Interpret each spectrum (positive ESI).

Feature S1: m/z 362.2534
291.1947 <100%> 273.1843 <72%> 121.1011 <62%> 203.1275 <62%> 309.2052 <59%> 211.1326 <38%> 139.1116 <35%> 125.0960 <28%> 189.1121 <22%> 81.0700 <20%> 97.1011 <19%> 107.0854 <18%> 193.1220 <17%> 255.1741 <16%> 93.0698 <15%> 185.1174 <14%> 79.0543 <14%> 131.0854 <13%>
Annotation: Likely formula C18H32O6 ([M+NH4]+, ion C18H36NO6+). (p = 0.99). Retention 4.1 min.
Possible structures for C18H32O6 [M+NH4]+ (probability): delta14-10-PhytoF, CCC(O)C=CC1OC(C(O)CCCCCCCC(=O)O)CC1O (0.15); delta14-9-PhytoF, CCC(O)C=CC(O)C1CC(O)C(CCCCCCCC(=O)O)O1 (0.07); FA 18:2+4O, CCC(O)C1CC(O)C(C=CC(O)CCCCCCCC(=O)O)O1 (0.04); 9-hydroxy-10-oxooctadecanedioic acid, O=C(O)CCCCCCCC(=O)C(O)CCCCCCCC(=O)O (0.03); other (0.71)
Annotated peaks: 79.0543 = C6H7+; 81.0700 = C6H9+; 93.0698 = C7H9+; 97.1011 = C7H13+; 107.0854 = C8H11+; 121.1011 = C9H13+; 125.0960 = C8H13O+; 131.0854 = C10H11+; 139.1116 = C9H15O+; 185.1174 = C10H17O3+; 189.1121 = C9H17O4+; 193.1220 = C12H17O2+; 203.1275 = C10H19O4+; 273.1843 = C18H25O2+ (H11NO4 lost); 291.1947 = C18H27O3+ (H9NO3 lost); 309.2052 = C18H29O4+ (2 H2O + NH3 lost)

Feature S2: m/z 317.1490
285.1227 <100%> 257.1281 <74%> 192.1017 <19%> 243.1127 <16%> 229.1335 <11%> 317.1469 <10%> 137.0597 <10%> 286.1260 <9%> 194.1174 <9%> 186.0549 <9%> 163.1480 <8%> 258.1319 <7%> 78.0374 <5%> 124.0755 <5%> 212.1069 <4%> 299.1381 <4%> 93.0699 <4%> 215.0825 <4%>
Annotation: The ion is C17H21N2O4+. (p = 0.99). Retention 4.1 min.
Annotated peaks: 93.0699 = C7H9+; 124.0755 = C7H10NO+; 137.0597 = C8H9O2+; 186.0549 = C11H8NO2+; 192.1017 = C11H14NO2+; 194.1174 = C11H16NO2+; 212.1069 = C14H14NO+; 229.1335 = C14H17N2O+ (C3H4O3 lost); 243.1127 = C14H15N2O2+ (C3H6O2 lost); 257.1281 = C15H17N2O2+ (C2H4O2 lost); 285.1227 = C16H17N2O3+ (CH4O lost); 299.1381 = C17H19N2O3+ (H2O lost); 317.1469 = C17H21N2O4+ precursor

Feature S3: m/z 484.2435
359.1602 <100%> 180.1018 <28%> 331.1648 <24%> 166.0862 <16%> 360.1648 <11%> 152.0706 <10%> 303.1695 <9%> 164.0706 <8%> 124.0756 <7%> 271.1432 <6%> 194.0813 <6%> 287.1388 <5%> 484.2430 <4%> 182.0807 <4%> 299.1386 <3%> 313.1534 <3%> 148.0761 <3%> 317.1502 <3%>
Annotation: Likely formula C26H33N3O6 ([M+H]+, ion C26H34N3O6+). Class: Tetrapyrroles and derivatives. (p = 0.94). Retention 4.2 min.
Annotated peaks: 124.0756 = C7H10NO+; 152.0706 = C8H10NO2+; 164.0706 = C9H10NO2+; 166.0862 = C9H12NO2+; 180.1018 = C10H14NO2+; 194.0813 = C10H12NO3+; 271.1432 = C16H19N2O2+; 287.1388 = C16H19N2O3+; 303.1695 = C17H23N2O3+; 331.1648 = C18H23N2O4+; 359.1602 = C19H23N2O5+; 484.2430 = C26H34N3O6+ precursor

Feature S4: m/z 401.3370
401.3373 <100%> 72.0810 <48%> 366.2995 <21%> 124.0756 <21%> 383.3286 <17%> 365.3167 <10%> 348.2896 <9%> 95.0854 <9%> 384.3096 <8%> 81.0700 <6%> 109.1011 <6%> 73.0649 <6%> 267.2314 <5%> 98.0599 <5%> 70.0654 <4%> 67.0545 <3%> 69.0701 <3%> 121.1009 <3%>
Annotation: Likely formula C22H44N2O4 ([M+H]+, ion C22H45N2O4+). (p = 0.96). Retention 4.2 min.
Annotated peaks: 67.0545 = C5H7+; 69.0701 = C5H9+; 70.0654 = C4H8N+; 72.0810 = C4H10N+; 73.0649 = C4H9O+; 81.0700 = C6H9+; 95.0854 = C7H11+; 98.0599 = C5H8NO+; 109.1011 = C8H13+; 121.1009 = C9H13+; 124.0756 = C7H10NO+; 267.2314 = C17H31O2+; 348.2896 = C22H38NO2+ (2 H2O + NH3 lost); 365.3167 = C22H41N2O2+ (2 H2O lost); 366.2995 = C22H40NO3+ (H2O + NH3 lost); 383.3286 = C22H43N2O3+ (H2O lost); 384.3096 = C22H42NO4+ (NH3 lost); 401.3373 = C22H45N2O4+ precursor

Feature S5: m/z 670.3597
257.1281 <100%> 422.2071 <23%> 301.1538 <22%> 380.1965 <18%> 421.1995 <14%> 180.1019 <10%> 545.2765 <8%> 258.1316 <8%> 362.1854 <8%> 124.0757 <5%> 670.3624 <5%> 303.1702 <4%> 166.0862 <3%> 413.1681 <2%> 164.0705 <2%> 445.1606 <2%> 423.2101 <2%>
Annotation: No confident match or formula. Retention 4.3 min.

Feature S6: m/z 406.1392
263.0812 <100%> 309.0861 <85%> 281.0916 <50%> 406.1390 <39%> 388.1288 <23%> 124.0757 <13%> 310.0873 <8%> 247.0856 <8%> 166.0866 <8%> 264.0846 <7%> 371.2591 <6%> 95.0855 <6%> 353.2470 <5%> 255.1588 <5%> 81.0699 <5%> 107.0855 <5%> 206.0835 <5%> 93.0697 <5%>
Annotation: Likely formula C22H19N3O5 ([M+H]+, ion C22H20N3O5+). (p = 0.93). Retention 4.3 min.
Possible structures for C22H19N3O5 [M+H]+ (probability): O=C(O)C1CCCN1C(=O)c1cc2c([nH]c3ccccc32)c(-c2ccc(CO)o2)n1 (in silico) (0.21); other (0.79)
Annotated peaks: 81.0699 = C6H9+; 93.0697 = C7H9+; 95.0855 = C7H11+; 107.0855 = C8H11+; 124.0757 = C7H10NO+; 166.0866 = C9H12NO2+; 247.0856 = C16H11N2O+; 263.0812 = C16H11N2O2+; 281.0916 = C16H13N2O3+; 309.0861 = C17H13N2O4+ (C5H7NO lost); 388.1288 = C22H18N3O4+ (H2O lost); 406.1390 = C22H20N3O5+ precursor

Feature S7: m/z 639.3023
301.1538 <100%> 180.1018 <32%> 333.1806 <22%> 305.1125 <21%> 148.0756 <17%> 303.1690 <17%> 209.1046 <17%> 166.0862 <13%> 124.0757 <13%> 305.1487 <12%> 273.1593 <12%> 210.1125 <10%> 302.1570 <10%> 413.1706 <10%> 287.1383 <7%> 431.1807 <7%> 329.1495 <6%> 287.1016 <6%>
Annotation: No confident match or formula. Retention 4.3 min.

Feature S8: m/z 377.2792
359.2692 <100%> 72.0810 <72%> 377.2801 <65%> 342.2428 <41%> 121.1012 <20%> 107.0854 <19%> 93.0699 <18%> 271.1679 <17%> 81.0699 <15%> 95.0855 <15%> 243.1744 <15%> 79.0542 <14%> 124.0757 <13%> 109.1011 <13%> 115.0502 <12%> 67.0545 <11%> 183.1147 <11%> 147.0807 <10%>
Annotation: Likely formula C22H36N2O3 ([M+H]+, ion C22H37N2O3+). (p = 0.94). Retention 4.3 min.
Annotated peaks: 67.0545 = C5H7+; 72.0810 = C4H10N+; 79.0542 = C6H7+; 81.0699 = C6H9+; 93.0699 = C7H9+; 95.0855 = C7H11+; 107.0854 = C8H11+; 109.1011 = C8H13+; 115.0502 = C4H7N2O2+; 121.1012 = C9H13+; 124.0757 = C7H10NO+; 147.0807 = C10H11O+; 243.1744 = C17H23O+; 342.2428 = C22H32NO2+ (H2O + NH3 lost); 359.2692 = C22H35N2O2+ (H2O lost); 377.2801 = C22H37N2O3+ precursor

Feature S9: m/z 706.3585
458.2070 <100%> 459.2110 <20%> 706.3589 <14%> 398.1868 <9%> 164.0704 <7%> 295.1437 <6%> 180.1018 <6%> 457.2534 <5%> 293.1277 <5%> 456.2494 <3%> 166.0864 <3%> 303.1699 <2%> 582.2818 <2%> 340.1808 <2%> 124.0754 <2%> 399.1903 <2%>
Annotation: No confident match or formula. Retention 4.3 min.

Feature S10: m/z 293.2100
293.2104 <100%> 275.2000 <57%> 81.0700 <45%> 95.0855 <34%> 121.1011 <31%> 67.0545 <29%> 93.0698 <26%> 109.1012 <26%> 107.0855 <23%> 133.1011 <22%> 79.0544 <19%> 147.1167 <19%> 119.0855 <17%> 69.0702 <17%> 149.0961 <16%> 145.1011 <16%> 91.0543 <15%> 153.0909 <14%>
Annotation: The ion is C18H29O3+. Class: Fatty Acyls. (p = 1.00). Retention 4.3 min.
Annotated peaks: 67.0545 = C5H7+; 69.0702 = C5H9+; 79.0544 = C6H7+; 81.0700 = C6H9+; 91.0543 = C7H7+; 93.0698 = C7H9+; 95.0855 = C7H11+; 107.0855 = C8H11+; 109.1012 = C8H13+; 119.0855 = C9H11+; 121.1011 = C9H13+; 133.1011 = C10H13+; 145.1011 = C11H13+; 147.1167 = C11H15+; 149.0961 = C10H13O+; 153.0909 = C9H13O2+; 275.2000 = C18H27O2+ (H2O lost); 293.2104 = C18H29O3+ precursor

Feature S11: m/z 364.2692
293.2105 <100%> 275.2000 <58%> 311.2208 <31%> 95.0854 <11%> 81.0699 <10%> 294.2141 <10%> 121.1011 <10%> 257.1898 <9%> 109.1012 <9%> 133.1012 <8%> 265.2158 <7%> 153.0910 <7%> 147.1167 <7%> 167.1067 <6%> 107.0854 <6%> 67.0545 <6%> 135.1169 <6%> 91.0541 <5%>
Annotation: Likely formula C18H34O6 ([M+NH4]+, ion C18H38NO6+). Class: Fatty Acyls. (p = 0.98). Retention 4.3 min.
Possible structures for C18H34O6 [M+NH4]+ (probability): Phloionic acid, O=C(O)CCCCCCCC(O)C(O)CCCCCCCC(=O)O (0.46); other (0.54)
Annotated peaks: 67.0545 = C5H7+; 81.0699 = C6H9+; 91.0541 = C7H7+; 95.0854 = C7H11+; 107.0854 = C8H11+; 109.1012 = C8H13+; 121.1011 = C9H13+; 133.1012 = C10H13+; 135.1169 = C10H15+; 147.1167 = C11H15+; 153.0910 = C9H13O2+; 167.1067 = C10H15O2+; 265.2158 = C17H29O2+ (CH9NO4 lost); 275.2000 = C18H27O2+ (H11NO4 lost); 293.2105 = C18H29O3+ (H9NO3 lost); 311.2208 = C18H31O4+ (2 H2O + NH3 lost)

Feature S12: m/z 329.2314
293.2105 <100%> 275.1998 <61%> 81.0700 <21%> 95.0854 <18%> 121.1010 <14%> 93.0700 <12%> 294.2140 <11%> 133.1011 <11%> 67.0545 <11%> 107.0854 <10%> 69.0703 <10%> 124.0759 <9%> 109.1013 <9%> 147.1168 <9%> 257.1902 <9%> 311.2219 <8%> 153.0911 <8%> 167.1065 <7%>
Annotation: The ion is C18H33O5+. Class: Fatty Acyls. (p = 1.00). Retention 4.3 min.
Annotated peaks: 67.0545 = C5H7+; 69.0703 = C5H9+; 81.0700 = C6H9+; 93.0700 = C7H9+; 95.0854 = C7H11+; 107.0854 = C8H11+; 109.1013 = C8H13+; 121.1010 = C9H13+; 133.1011 = C10H13+; 147.1168 = C11H15+; 153.0911 = C9H13O2+; 167.1065 = C10H15O2+; 257.1902 = C18H25O+ (H8O4 lost); 275.1998 = C18H27O2+ (3 H2O lost); 293.2105 = C18H29O3+ (2 H2O lost); 311.2219 = C18H31O4+ (H2O lost)

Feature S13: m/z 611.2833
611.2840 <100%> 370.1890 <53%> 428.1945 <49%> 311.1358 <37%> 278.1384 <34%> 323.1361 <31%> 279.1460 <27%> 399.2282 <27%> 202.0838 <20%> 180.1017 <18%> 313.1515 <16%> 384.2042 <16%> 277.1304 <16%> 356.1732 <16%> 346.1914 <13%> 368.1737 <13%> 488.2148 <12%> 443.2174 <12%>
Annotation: Likely formula C33H40N4O6 ([M+Na]+, ion C33H40N4NaO6+). Class: Tetrapyrroles and derivatives. (p = 0.90). Retention 4.3 min.
Possible structures for C33H40N4O6 [M+Na]+ (probability): CC=C1C(=Cc2[nH]c(C=C3N=C(CC4NC(=O)C(CC)=C4C)C(C)=C3CCC(=O)O)c(CCC(=O)O)c2C)NC(=O)C1C (in silico) (0.10); other (0.90)
Annotated peaks: 180.1017 = C10H14NO2+; 202.0838 = C10H13NNaO2+; 278.1384 = C15H20NO4+; 346.1914 = C22H24N3O+; 356.1732 = C21H23N3NaO+; 370.1890 = C22H25N3NaO+; 384.2042 = C23H27N3NaO+; 488.2148 = C26H31N3NaO5+; 611.2840 = C33H40N4NaO6+ precursor

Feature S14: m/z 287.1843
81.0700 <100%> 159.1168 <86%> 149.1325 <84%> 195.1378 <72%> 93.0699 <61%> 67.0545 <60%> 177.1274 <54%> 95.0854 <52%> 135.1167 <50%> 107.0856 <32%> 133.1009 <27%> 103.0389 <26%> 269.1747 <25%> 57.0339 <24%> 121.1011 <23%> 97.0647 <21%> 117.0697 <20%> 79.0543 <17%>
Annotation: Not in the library, but it fragments like Dodecanedioic acid (O=C(O)CCCCCCCCCCC(=O)O) offset by +56.0262 = +C3H4O. Likely C15H26O5, observed as [M+H]+. The scaffold is a hypothesis. Retention 4.3 min.
Annotated peaks: 57.0339 = C3H5O+; 67.0545 = C5H7+; 79.0543 = C6H7+; 81.0700 = C6H9+; 93.0699 = C7H9+; 95.0854 = C7H11+; 97.0647 = C6H9O+; 107.0856 = C8H11+; 117.0697 = C9H9+; 121.1011 = C9H13+; 133.1009 = C10H13+; 135.1167 = C10H15+; 149.1325 = C11H17+; 159.1168 = C12H15+; 177.1274 = C12H17O+; 195.1378 = C12H19O2+ (C3H8O3 lost); 269.1747 = C15H25O4+ (H2O lost)

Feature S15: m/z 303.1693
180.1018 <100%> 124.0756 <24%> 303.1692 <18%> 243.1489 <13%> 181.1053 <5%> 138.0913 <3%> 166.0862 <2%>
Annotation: Likely formula C17H22N2O3 ([M+H]+, ion C17H23N2O3+). Class: Tetrapyrroles and derivatives. (p = 0.90). Retention 4.4 min.
Possible structures for C17H22N2O3 [M+H]+ (probability): CCC1=C(C)C(=O)NC1=Cc1[nH]c(C)c(CCC(=O)O)c1C (0.17); CCC1=C(C)C(=O)NC1=Cc1[nH]c(C)c(CC(=O)OC)c1C (0.04); C=CC1=C(C)C(Cc2[nH]cc(CCC(=O)OC)c2C)NC1=O (0.04); other (0.75)
Annotated peaks: 124.0756 = C7H10NO+; 180.1018 = C10H14NO2+; 243.1489 = C15H19N2O+ (C2H4O2 lost); 303.1692 = C17H23N2O3+ precursor

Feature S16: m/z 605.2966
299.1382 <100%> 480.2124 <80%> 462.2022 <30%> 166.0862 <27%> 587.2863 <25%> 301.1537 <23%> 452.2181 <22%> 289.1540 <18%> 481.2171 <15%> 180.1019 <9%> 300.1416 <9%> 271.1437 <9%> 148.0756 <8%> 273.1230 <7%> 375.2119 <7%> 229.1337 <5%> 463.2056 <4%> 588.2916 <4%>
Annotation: Likely formula C33H40N4O7 ([M+H]+, ion C33H41N4O7+). Class: Tetrapyrroles and derivatives. (p = 0.94). Retention 4.4 min.
Annotated peaks: 148.0756 = C9H10NO+; 166.0862 = C9H12NO2+; 180.1019 = C10H14NO2+; 229.1337 = C14H17N2O+; 271.1437 = C16H19N2O2+; 273.1230 = C15H17N2O3+; 289.1540 = C16H21N2O3+; 299.1382 = C17H19N2O3+; 301.1537 = C17H21N2O3+; 452.2181 = C25H30N3O5+; 462.2022 = C26H28N3O5+; 480.2124 = C26H30N3O6+; 587.2863 = C33H39N4O6+ (H2O lost)

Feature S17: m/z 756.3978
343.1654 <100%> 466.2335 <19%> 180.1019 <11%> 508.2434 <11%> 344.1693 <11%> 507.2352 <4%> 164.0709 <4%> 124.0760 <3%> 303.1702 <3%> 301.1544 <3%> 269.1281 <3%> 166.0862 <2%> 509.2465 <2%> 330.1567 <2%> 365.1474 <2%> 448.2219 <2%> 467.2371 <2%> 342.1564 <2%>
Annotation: Not annotated. Retention 4.4 min.

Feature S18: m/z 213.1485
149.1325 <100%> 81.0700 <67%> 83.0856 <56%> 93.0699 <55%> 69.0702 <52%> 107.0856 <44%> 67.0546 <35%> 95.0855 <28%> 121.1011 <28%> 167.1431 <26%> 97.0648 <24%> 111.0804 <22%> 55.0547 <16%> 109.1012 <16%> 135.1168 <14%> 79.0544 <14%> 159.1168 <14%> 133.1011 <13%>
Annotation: The ion is C12H21O3+. (p = 1.00). Retention 4.4 min.
Annotated peaks: 55.0547 = C4H7+; 67.0546 = C5H7+; 69.0702 = C5H9+; 79.0544 = C6H7+; 81.0700 = C6H9+; 83.0856 = C6H11+; 93.0699 = C7H9+; 95.0855 = C7H11+; 97.0648 = C6H9O+; 107.0856 = C8H11+; 109.1012 = C8H13+; 111.0804 = C7H11O+; 121.1011 = C9H13+ (C3H8O3 lost); 133.1011 = C10H13+ (C2H8O3 lost); 135.1168 = C10H15+ (C2H6O3 lost); 149.1325 = C11H17+ (CH2O2 + H2O lost); 159.1168 = C12H15+ (3 H2O lost); 167.1431 = C11H19O+ (CH2O2 lost)

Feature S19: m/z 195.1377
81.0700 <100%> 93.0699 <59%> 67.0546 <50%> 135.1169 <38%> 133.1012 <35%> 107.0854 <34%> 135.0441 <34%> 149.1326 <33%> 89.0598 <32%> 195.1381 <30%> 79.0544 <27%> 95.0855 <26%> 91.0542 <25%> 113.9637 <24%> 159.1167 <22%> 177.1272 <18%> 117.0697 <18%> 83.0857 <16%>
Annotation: The ion is C12H19O2+. (p = 1.00). Retention 4.4 min.
Annotated peaks: 67.0546 = C5H7+; 79.0544 = C6H7+; 81.0700 = C6H9+; 83.0857 = C6H11+; 91.0542 = C7H7+; 93.0699 = C7H9+; 95.0855 = C7H11+; 107.0854 = C8H11+ (C4H8O2 lost); 117.0697 = C9H9+ (C3H10O2 lost); 133.1012 = C10H13+ (C2H6O2 lost); 135.1169 = C10H15+ (C2H4O2 lost); 149.1326 = C11H17+ (CH2O2 lost); 159.1167 = C12H15+ (2 H2O lost); 177.1272 = C12H17O+ (H2O lost); 195.1381 = C12H19O2+ precursor

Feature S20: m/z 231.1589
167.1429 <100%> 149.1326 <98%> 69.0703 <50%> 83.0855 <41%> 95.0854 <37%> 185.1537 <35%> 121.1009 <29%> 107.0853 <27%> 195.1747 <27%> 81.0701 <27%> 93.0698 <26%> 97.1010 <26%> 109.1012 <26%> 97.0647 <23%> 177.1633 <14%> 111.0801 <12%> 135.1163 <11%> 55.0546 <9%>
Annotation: Likely formula C12H22O4 ([M+H]+, ion C12H23O4+). Class: Fatty Acyls. (p = 0.98). Retention 4.4 min.
Possible structures for C12H22O4 [M+H]+ (probability): Dodecanedioic acid, O=C(O)CCCCCCCCCCC(=O)O (0.39); other (0.61)
Annotated peaks: 55.0546 = C4H7+; 69.0703 = C5H9+; 81.0701 = C6H9+; 83.0855 = C6H11+; 93.0698 = C7H9+; 95.0854 = C7H11+; 97.0647 = C6H9O+; 97.1010 = C7H13+; 107.0853 = C8H11+; 109.1012 = C8H13+; 111.0801 = C7H11O+; 121.1009 = C9H13+; 135.1163 = C10H15+ (C2H8O4 lost); 149.1326 = C11H17+ (CH6O4 lost); 167.1429 = C11H19O+ (CH2O2 + H2O lost); 185.1537 = C11H21O2+ (CH2O2 lost)

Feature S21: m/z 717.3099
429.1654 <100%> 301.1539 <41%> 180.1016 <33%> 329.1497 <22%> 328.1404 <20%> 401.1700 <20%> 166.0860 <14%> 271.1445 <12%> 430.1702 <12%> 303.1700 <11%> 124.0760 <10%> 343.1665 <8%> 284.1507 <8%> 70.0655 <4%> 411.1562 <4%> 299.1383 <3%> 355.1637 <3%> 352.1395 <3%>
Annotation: Unknown. Retention 4.4 min.

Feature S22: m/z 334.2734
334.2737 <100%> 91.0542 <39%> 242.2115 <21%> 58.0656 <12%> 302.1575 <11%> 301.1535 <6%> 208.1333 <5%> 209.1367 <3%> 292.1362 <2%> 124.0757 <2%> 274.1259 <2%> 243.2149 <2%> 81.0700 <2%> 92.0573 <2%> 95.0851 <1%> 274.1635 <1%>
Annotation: Likely formula C21H36NO2 ([M]+, ion C21H36NO2+). Class: Benzene and substituted derivatives. (p = 0.93). Retention 4.4 min.
Possible structures for C21H36NO2 [M]+ (probability): C[N+](C)(CCCCCCCCCCCC(=O)O)Cc1ccccc1 (in silico) (0.20); other (0.80)
Annotated peaks: 58.0656 = C3H8N+; 81.0700 = C6H9+; 91.0542 = C7H7+; 124.0757 = C7H10NO+; 208.1333 = C12H18NO2+; 242.2115 = C14H28NO2+ (C7H8 lost); 334.2737 = C21H36NO2+ precursor

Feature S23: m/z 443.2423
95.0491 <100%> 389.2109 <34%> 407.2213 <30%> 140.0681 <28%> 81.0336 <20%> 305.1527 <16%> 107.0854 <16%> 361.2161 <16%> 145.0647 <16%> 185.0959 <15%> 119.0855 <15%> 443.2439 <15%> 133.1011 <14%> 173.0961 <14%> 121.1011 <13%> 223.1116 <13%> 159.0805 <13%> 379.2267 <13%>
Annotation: The ion is C26H35O6+. (p = 1.00). Retention 4.5 min.
Annotated peaks: 81.0336 = C5H5O+; 95.0491 = C6H7O+; 107.0854 = C8H11+; 119.0855 = C9H11+; 121.1011 = C9H13+; 133.1011 = C10H13+; 145.0647 = C10H9O+; 159.0805 = C11H11O+; 173.0961 = C12H13O+; 185.0959 = C13H13O+; 223.1116 = C16H15O+; 361.2161 = C25H29O2+ (CH6O4 lost); 379.2267 = C25H31O3+ (CH2O2 + H2O lost); 389.2109 = C26H29O3+ (3 H2O lost); 407.2213 = C26H31O4+ (2 H2O lost); 443.2439 = C26H35O6+ precursor

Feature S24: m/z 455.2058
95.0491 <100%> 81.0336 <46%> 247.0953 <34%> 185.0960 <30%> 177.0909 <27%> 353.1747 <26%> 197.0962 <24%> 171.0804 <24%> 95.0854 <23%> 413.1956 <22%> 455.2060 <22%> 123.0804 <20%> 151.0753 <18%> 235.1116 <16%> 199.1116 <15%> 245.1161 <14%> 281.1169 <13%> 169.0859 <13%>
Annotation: The ion is C26H31O7+. (p = 0.97). Retention 4.5 min.
Annotated peaks: 81.0336 = C5H5O+; 95.0491 = C6H7O+; 95.0854 = C7H11+; 123.0804 = C8H11O+; 151.0753 = C9H11O2+; 169.0859 = C9H13O3+; 171.0804 = C12H11O+; 177.0909 = C11H13O2+; 185.0960 = C13H13O+; 197.0962 = C14H13O+; 199.1116 = C14H15O+; 235.1116 = C17H15O+; 245.1161 = C15H17O3+; 247.0953 = C14H15O4+; 281.1169 = C18H17O3+; 353.1747 = C22H25O4+; 413.1956 = C24H29O6+ (C2H2O lost); 455.2060 = C26H31O7+ precursor

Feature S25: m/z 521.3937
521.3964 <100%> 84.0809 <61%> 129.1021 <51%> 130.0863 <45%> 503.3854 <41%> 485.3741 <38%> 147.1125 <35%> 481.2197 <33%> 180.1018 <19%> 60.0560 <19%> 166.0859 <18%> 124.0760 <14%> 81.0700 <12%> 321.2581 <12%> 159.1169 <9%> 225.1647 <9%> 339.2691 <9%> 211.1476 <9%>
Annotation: Likely formula C30H52N2O5 ([M+H]+, ion C30H53N2O5+). Class: Steroids and steroid derivatives. (p = 0.94). Retention 4.5 min.
Annotated peaks: 81.0700 = C6H9+; 84.0809 = C5H10N+; 124.0760 = C7H10NO+; 129.1021 = C6H13N2O+; 130.0863 = C6H12NO2+; 147.1125 = C6H15N2O2+; 159.1169 = C12H15+; 166.0859 = C9H12NO2+; 180.1018 = C10H14NO2+; 211.1476 = C16H19+; 225.1647 = C17H21+; 485.3741 = C30H49N2O3+ (2 H2O lost); 503.3854 = C30H51N2O4+ (H2O lost); 521.3964 = C30H53N2O5+ precursor

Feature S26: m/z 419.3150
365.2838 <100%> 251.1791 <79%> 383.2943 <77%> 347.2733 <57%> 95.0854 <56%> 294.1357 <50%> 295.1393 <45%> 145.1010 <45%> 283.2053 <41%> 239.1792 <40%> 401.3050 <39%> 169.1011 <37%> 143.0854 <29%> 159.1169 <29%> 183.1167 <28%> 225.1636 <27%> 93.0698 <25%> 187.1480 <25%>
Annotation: The ion is C26H43O4+. Class: Steroids and steroid derivatives. (p = 0.98). Retention 4.5 min.
Annotated peaks: 93.0698 = C7H9+; 95.0854 = C7H11+; 143.0854 = C11H11+; 145.1010 = C11H13+; 159.1169 = C12H15+; 169.1011 = C13H13+; 183.1167 = C14H15+; 187.1480 = C14H19+; 225.1636 = C17H21+; 347.2733 = C26H35+ (H8O4 lost); 365.2838 = C26H37O+ (3 H2O lost); 383.2943 = C26H39O2+ (2 H2O lost); 401.3050 = C26H41O3+ (H2O lost)

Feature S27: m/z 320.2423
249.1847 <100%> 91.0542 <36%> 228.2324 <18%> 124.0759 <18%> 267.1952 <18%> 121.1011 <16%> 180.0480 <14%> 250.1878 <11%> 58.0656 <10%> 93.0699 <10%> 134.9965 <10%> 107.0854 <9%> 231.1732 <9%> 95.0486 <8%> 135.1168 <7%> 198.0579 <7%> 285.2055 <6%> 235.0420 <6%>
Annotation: Likely formula C16H30O5 ([M+NH4]+, ion C16H34NO5+). (p = 0.94). Retention 4.5 min.
Annotated peaks: 91.0542 = C7H7+; 93.0699 = C7H9+; 95.0486 = C6H7O+; 107.0854 = C8H11+; 121.1011 = C9H13+; 135.1168 = C10H15+; 228.2324 = C14H30NO+ (C2H4O4 lost); 231.1732 = C16H23O+ (H11NO4 lost); 249.1847 = C16H25O2+ (H9NO3 lost); 267.1952 = C16H27O3+ (2 H2O + NH3 lost); 285.2055 = C16H29O4+ (H2O + NH3 lost)

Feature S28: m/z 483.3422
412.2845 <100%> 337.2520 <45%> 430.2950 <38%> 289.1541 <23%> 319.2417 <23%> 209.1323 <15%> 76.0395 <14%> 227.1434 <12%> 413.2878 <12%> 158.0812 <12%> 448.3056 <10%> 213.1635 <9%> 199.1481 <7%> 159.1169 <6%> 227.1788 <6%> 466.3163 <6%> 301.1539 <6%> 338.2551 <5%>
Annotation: C26H43NO6, [M+NH4]+: glycocholic acid or an isomer (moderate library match). CC(CCC(=O)NCC(=O)O)C1CCC2C3C(O)CC4CC(O)CCC4(C)C3CC(O)C12C. Compound class: Lipids and lipid-like molecules / Steroids and steroid derivatives. Retention 4.5 min.
Annotated peaks: 76.0395 = C2H6NO2+; 158.0812 = C7H12NO3+; 159.1169 = C12H15+; 199.1481 = C15H19+; 209.1323 = C16H17+; 213.1635 = C16H21+; 227.1434 = C16H19O+; 227.1788 = C17H23+; 319.2417 = C24H31+; 337.2520 = C24H33O+; 412.2845 = C26H38NO3+ (H9NO3 lost); 430.2950 = C26H40NO4+ (2 H2O + NH3 lost)

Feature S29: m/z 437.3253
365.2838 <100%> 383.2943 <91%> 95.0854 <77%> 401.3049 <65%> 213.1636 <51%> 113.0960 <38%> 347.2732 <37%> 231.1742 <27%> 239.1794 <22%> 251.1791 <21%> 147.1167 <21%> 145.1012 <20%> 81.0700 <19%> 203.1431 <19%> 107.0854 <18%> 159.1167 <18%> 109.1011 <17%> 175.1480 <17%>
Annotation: Likely formula C26H44O5 ([M+H]+, ion C26H45O5+). Class: Steroids and steroid derivatives. (p = 0.78). Retention 4.5 min.
Annotated peaks: 81.0700 = C6H9+; 95.0854 = C7H11+; 107.0854 = C8H11+; 109.1011 = C8H13+; 113.0960 = C7H13O+; 145.1012 = C11H13+; 147.1167 = C11H15+; 159.1167 = C12H15+; 175.1480 = C13H19+; 203.1431 = C14H19O+; 213.1636 = C16H21+; 231.1742 = C16H23O+; 239.1794 = C18H23+; 347.2732 = C26H35+ (H10O5 lost); 365.2838 = C26H37O+ (H8O4 lost); 383.2943 = C26H39O2+ (3 H2O lost); 401.3049 = C26H41O3+ (2 H2O lost)

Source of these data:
Sample origin: Homo sapiens
Instrument: Q Exactive
Sample: material: stool; treatment: stored dry (no buffer); method: C18 RP UHPLC positive, Q Exactive
Dataset: Neurogerm Core buffer-stored samples.
Tags: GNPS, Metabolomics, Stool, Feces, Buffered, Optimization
